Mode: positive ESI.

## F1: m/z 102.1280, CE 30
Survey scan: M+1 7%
56.0470 8
58.0656 52 C3H8N+
60.0811 342 C3H10N+
74.0601 22
74.0966 118 C4H12N+
83.0270 9
102.1280 999 C6H16N+ (precursor)
The ion is C6H16N+. Class: Organonitrogen compounds. Estimated probability 1.00. RT 167 s.

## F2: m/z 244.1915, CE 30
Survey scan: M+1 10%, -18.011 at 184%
81.0700 122 C6H9+
83.0856 174 C6H11+
97.1015 150 C7H13+
121.1017 98 C9H13+
163.1484 365 C12H19+
180.1760 158 C12H22N+
181.1592 288 C12H21O+
209.1543 116 C13H21O2+
226.1809 999 C13H24NO2+
The ion is C13H26NO3+. Class: Fatty Acyls. Estimated probability 1.00. RT 167 s.

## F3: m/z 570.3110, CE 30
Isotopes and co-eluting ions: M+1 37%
161.1328 178 C12H17+
255.2117 242 C19H27+
353.1787 278 C19H29O4S+
394.3107 189 C27H40NO+
412.3214 754 C27H42NO2+
430.3317 303 C27H44NO3+
463.2536 158 C26H39O5S+
492.2790 144 C27H42NO5S+
510.2898 811 C27H44NO6S+
570.3113 999 C29H48NO8S+ (precursor)
C29H48NO8S+; most likely C29H47NO8S as [M+H]+. No structure assigned. Class: Steroids and steroid derivatives. Estimated probability 0.96. RT 168 s.

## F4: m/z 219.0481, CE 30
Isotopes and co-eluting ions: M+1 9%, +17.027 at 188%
53.0390 207 C4H5+
89.0600 40
95.0493 622 C6H7O+
105.0452 225
141.0008 981 C6H5O2S+
219.0480 999 C12H11O2S+ (precursor)
C12H11O2S+; most likely C12H10O2S as [M+H]+. No structure assigned. Class: Benzene and substituted derivatives. Estimated probability 1.00. RT 169 s.
Possible structures for C12H10O2S [M+H]+ (probability): 0.45 Diphenylsulfone, O=S(=O)(c1ccccc1)c1ccccc1; 0.55 none of these

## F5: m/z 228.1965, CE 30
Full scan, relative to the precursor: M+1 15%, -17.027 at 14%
67.0544 332 C5H7+
69.0701 245 C5H9+
81.0700 341 C6H9+
83.0858 411 C6H11+
95.0857 999 C7H11+
97.1013 274 C7H13+
109.1014 688 C8H13+
175.1486 682 C13H19+
193.1595 366 C13H21O+
228.1968 218 C13H26NO2+ (precursor)
The ion is C13H26NO2+. Class: Fatty Acyls. Estimated probability 1.00. RT 169 s.

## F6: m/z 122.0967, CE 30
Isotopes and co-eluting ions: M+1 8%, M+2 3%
79.0544 15 C6H7+
81.0704 9 C6H9+
107.0733 7 C7H9N+•
122.0967 999 C8H12N+ (precursor)
The ion is C8H12N+. Estimated probability 1.00. RT 170 s.

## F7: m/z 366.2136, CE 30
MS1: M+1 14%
109.1016 106 C8H13+
133.1013 608 C10H13+
151.1121 999 C10H15O+
169.1230 512 C10H17O2+
187.1333 452 C10H19O3+
352.8083 57
C16H32NO8+; most likely C16H28O8 as [M+NH4]+. No structure assigned. Estimated probability 0.95. RT 170 s.

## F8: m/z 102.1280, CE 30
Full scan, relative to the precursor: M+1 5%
58.0656 47 C3H8N+
60.0447 12
60.0811 381 C3H10N+
72.0811 19 C4H10N+
74.0604 11
74.0966 106 C4H12N+
102.1280 999 C6H16N+ (precursor)
The ion is C6H16N+. Class: Organonitrogen compounds. Estimated probability 1.00. RT 170 s.

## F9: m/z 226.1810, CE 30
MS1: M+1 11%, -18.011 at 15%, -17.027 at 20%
81.0701 924 C6H9+
83.0857 339 C6H11+
93.0698 488 C7H9+
95.0858 712 C7H11+
107.0859 528 C8H11+
131.0857 342 C10H11+
163.1483 475 C12H19+
173.1331 872 C13H17+
209.1535 426 C13H21O2+
226.1804 999 C13H24NO2+ (precursor)
The ion is C13H24NO2+. Estimated probability 1.00. RT 170 s.

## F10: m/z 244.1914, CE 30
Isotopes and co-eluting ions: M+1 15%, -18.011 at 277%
81.0701 203 C6H9+
83.0857 173 C6H11+
95.0859 133 C7H11+
97.1014 113 C7H13+
107.0861 134 C8H11+
163.1491 461 C12H19+
180.1763 211
181.1582 149 C12H21O+
209.1548 102 C13H21O2+
226.1805 999 C13H24NO2+
The ion is C13H26NO3+. Estimated probability 1.00. RT 170 s.

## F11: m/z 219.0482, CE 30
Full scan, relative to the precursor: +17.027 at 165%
53.0390 201 C4H5+
57.0701 29
77.0388 29
81.0338 18
89.0598 38
95.0494 599 C6H7O+
105.0449 203
122.8482 19
141.0008 956 C6H5O2S+
219.0480 999 C12H11O2S+ (precursor)
The ion is C12H11O2S+. Class: Benzene and substituted derivatives. Estimated probability 1.00. RT 172 s.

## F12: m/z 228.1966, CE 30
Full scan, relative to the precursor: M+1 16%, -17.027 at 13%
67.0545 191 C5H7+
81.0701 388 C6H9+
83.0855 447 C6H11+
95.0858 999 C7H11+
97.1013 306 C7H13+
109.1014 533 C8H13+
133.1018 188 C10H13+
141.0010 181
175.1485 725 C13H19+
193.1598 390 C13H21O+
The ion is C13H26NO2+. Class: Fatty Acyls. Estimated probability 1.00. RT 173 s.

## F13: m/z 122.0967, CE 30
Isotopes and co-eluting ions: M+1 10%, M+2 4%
79.0543 12 C6H7+
81.0700 7 C6H9+
107.0730 7 C7H9N+•
122.0967 999 C8H12N+ (precursor)
The ion is C8H12N+. Estimated probability 1.00. RT 173 s.

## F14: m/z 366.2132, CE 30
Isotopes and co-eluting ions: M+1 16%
71.0491 69 C4H7O+
85.0649 83 C5H9O+
97.8763 56
109.1013 110 C8H13+
133.1015 629 C10H13+
151.1123 999 C10H15O+
169.1226 627 C10H17O2+
187.1336 951 C10H19O3+
C16H32NO8+; most likely C16H28O8 as [M+NH4]+. No structure assigned. Estimated probability 0.96. RT 173 s.

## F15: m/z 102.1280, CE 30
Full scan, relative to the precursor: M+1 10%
53.0026 9
58.0656 41 C3H8N+
60.0811 376 C3H10N+
72.0810 17 C4H10N+
74.0601 21
74.0966 110 C4H12N+
102.1280 999 C6H16N+ (precursor)
The ion is C6H16N+. Class: Organonitrogen compounds. Estimated probability 1.00. RT 173 s.

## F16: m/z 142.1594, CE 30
53.0391 125 C4H5+
86.0966 999 C5H12N+
96.0523 463
110.0989 141
The ion is C9H20N+. Estimated probability 1.00. RT 174 s.

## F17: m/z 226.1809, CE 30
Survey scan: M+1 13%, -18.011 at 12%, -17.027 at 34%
67.0544 324 C5H7+
81.0701 945 C6H9+
95.0858 661 C7H11+
107.0859 619 C8H11+
131.0859 307 C10H11+
163.1487 391 C12H19+
173.1331 999 C13H17+
191.1437 315 C13H19O+
209.1541 376 C13H21O2+
226.1810 688 C13H24NO2+ (precursor)
The ion is C13H24NO2+. Estimated probability 1.00. RT 174 s.

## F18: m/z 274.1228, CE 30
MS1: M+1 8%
61.0400 999
88.0758 55 C4H10NO+
100.0678 20
106.0860 46 C4H12NO2+
141.0007 169 C6H5O2S+
158.0271 270 C6H8NO2S+
169.8309 26
214.0896 293 C10H16NO2S+
256.2647 43
C11H20N3O3S+ fits the precursor and fragments; [M+H]+ of C11H19N3O3S. Structure not assigned. RT 174 s.

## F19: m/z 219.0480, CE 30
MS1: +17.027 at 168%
53.0391 146 C4H5+
77.0392 32
89.0599 31
95.0494 696 C6H7O+
105.0451 181
133.8947 18
140.9624 20
141.0009 999 C6H5O2S+
219.0479 973 C12H11O2S+ (precursor)
C12H11O2S+; most likely C12H10O2S as [M+H]+. No structure assigned. Class: Benzene and substituted derivatives. Estimated probability 1.00. RT 176 s.
Possible structures for C12H10O2S [M+H]+ (probability): 0.45 Diphenylsulfone, O=S(=O)(c1ccccc1)c1ccccc1; 0.55 none of these

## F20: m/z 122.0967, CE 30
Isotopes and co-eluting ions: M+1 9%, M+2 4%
79.0545 12 C6H7+
81.0701 7 C6H9+
107.0732 6 C7H9N+•
122.0967 999 C8H12N+ (precursor)
The ion is C8H12N+. Estimated probability 1.00. RT 176 s.

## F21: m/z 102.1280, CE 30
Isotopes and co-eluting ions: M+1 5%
58.0655 53 C3H8N+
60.0811 374 C3H10N+
72.0810 18 C4H10N+
74.0603 19
74.0966 110 C4H12N+
102.1280 999 C6H16N+ (precursor)
The ion is C6H16N+. Class: Organonitrogen compounds. Estimated probability 1.00. RT 177 s.

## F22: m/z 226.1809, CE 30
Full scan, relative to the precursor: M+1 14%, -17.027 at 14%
67.0545 437 C5H7+
81.0701 999 C6H9+
93.0700 346 C7H9+
95.0858 960 C7H11+
107.0857 650 C8H11+
163.1485 458 C12H19+
173.1329 905 C13H17+
180.1752 412 C12H22N+
209.1542 361 C13H21O2+
226.1805 895 C13H24NO2+ (precursor)
The ion is C13H24NO2+. Estimated probability 1.00. RT 177 s.

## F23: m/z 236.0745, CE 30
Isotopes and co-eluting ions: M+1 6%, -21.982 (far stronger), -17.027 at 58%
56.9515 65
95.0495 71 C6H7O+
141.0005 112 C6H5O2S+ (piece *S(=O)(=O)c1ccccc1)
199.2003 54
200.0670 56
219.0481 999 C12H11O2S+
Diphenylsulfone, O=S(=O)(c1ccccc1)c1ccccc1; C12H10O2S, [M+NH4]+. No standard was run. Class: Benzene and substituted derivatives. Estimated probability 0.95. RT 178 s.
Possible structures for C12H10O2S [M+NH4]+ (probability): 0.95 Diphenylsulfone, O=S(=O)(c1ccccc1)c1ccccc1; 0.05 none of these

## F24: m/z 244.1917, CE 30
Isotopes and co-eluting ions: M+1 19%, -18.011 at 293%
81.0699 207 C6H9+
83.0857 245 C6H11+
97.1018 227 C7H13+
121.1017 122 C9H13+
163.1492 631 C12H19+
180.1745 170 C12H22N+
181.1591 191 C12H21O+
193.1438 137
226.1809 999 C13H24NO2+
229.1096 144
C13H26NO3+; most likely C13H25NO3 as [M+H]+. No structure assigned. Class: Fatty Acyls. Estimated probability 0.95. RT 178 s.
Possible structures for C13H25NO3 [M+H]+ (probability): 0.16 12-formamidododecanoic acid, O=CNCCCCCCCCCCCC(=O)O; 0.09 N-Undecanoylglycine, CCCCCCCCCCC(=O)NCC(=O)O; 0.03 13-amino-13-oxotridecanoic acid, NC(=O)CCCCCCCCCCCC(=O)O (in silico); 0.72 none of these

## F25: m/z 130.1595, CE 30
56.0573 76
57.0703 82 C4H9+
88.1121 504 C5H14N+
122.9358 78
130.1596 999 C8H20N+ (precursor)
The ion is C8H20N+. Estimated probability 1.00. RT 179 s.

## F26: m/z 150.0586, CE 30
52.9472 16
61.0901 16
78.0355 15
79.0606 18
86.0602 999 C4H8NO+
90.0373 72 C3H8NS+
108.0476 26
C5H12NO2S+; most likely C5H11NO2S as [M+H]+. No structure assigned. Estimated probability 0.99. RT 179 s.

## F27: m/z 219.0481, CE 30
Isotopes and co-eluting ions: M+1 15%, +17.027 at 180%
53.0390 149 C4H5+
57.0701 21
77.0388 22
95.0494 614 C6H7O+
105.0449 162
135.0809 67
141.0009 870 C6H5O2S+
219.0480 999 C12H11O2S+ (precursor)
The ion is C12H11O2S+. Class: Benzene and substituted derivatives. Estimated probability 1.00. RT 179 s.

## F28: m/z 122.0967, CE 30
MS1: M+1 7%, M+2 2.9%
79.0544 12 C6H7+
81.0701 7 C6H9+
107.0733 6 C7H9N+•
122.0967 999 C8H12N+ (precursor)
The ion is C8H12N+. Estimated probability 1.00. RT 180 s.

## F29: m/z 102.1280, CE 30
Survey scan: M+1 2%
58.0655 42 C3H8N+
60.0811 363 C3H10N+
72.0805 10
73.0776 12
74.0602 17
74.0966 107 C4H12N+
102.1280 999 C6H16N+ (precursor)
The ion is C6H16N+. Class: Organonitrogen compounds. Estimated probability 1.00. RT 180 s.

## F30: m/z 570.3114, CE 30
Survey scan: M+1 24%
255.2116 348 C19H27+
353.1790 213 C19H29O4S+
365.2836 142
394.3114 280 C27H40NO+
412.3217 989 C27H42NO2+
430.3303 201
454.3304 165 C26H46O6+•
472.3456 209
510.2888 695 C27H44NO6S+
570.3104 999 C29H48NO8S+ (precursor)
C29H48NO8S+; most likely C29H47NO8S as [M+H]+. No structure assigned. Class: Steroids and steroid derivatives. Estimated probability 0.96. RT 180 s.

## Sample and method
Species: Homo sapiens
Acquired on: Thermo Q Exactive Plus Orbitrap
Time: time point 6
Material: jejunum lumen supernatant
Method: HILIC, positive mode
This injection: factor: Time point 6
Project: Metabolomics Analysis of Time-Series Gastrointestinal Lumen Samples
